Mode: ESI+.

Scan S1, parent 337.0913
117.0327=4 "C8H5O+"; 135.0427=12 "C8H7O2+"; 145.0280=11 "C9H5O2+"; 163.0375=100 "C9H7O3+"; 164.0427=7; 273.0327=4
Ion C16H17O8+, likely [M+H]+ of C16H16O8; structure open. Likely class: Cinnamic acids and derivatives. Estimated probability 0.81. RT = 4.0 min.
Structure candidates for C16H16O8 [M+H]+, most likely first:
- 0.14 Dactylifric acid, O=C(C=Cc1ccc(O)c(O)c1)OC1C=C(C(=O)O)CC(O)C1O
- 0.09 3-Caffeoylquinic acid lactone, O=C(C=Cc1ccc(O)c(O)c1)OC1CC2(O)CC(OC2=O)C1O
- 0.07 4-o-caffeoylshikimic acid, O=C(C=Cc1ccc(O)c(O)c1)OC1C(O)C=C(C(=O)O)CC1O
- 0.05 O=C(C=Cc1ccc(O)c(O)c1)OC12CC(O)C(O)C(C1)OC2=O
- 0.65 something else

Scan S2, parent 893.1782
271.0590=100 "C15H11O5+"; 272.0624=15; 447.0914=56 "C21H19O11+"; 448.0940=13
Composition C42H37O22+; not identified further. Estimated probability 0.99. RT = 4.1 min

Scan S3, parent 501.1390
119.0492=7 "C8H7O+"; 135.0439=5 "C8H7O2+"; 145.0279=5 "C9H5O2+"; 147.0435=100 "C9H7O2+"; 148.0469=11; 163.0383=62 "C9H7O3+"; 164.0424=7
Composition C25H25O11+; not identified further. Likely class: Organooxygen compounds. Estimated probability 1.00. RT = 4.2 min

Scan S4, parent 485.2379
85.0287=19 "C4H5O2+"; 87.0078=10 "C3H3O3+"; 105.0177=15 "C3H5O4+"; 109.0290=17 "C6H5O2+"; 127.0382=44 "C6H7O3+"; 131.0858=11 "C10H11+"; 133.0996=9; 145.0490=25 "C6H9O4+"; 145.1003=24 "C11H13+"; 147.1173=10 "C11H15+"; 159.0289=14 "C6H7O5+"; 159.1156=21 "C12H15+"; 161.1310=13 "C12H17+"; 173.1312=14 "C13H17+"; 201.1631=100 "C15H21+"; 202.1660=19; 219.1733=32 "C15H23O+"; 231.0493=18 "C9H11O7+"
Composition C24H37O10+; not identified further. Likely class: Prenol lipids. Estimated probability 0.99. RT = 4.7 min

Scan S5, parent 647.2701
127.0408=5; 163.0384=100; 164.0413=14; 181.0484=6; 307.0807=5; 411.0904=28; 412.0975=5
No annotation. RT = 5.3 min

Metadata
Source given for the study: food metagenome
MS platform: maXis
Method: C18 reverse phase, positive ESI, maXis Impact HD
Extract: ethanol-water
Material: food
Study: GFOP - Food - Plate1-26;28
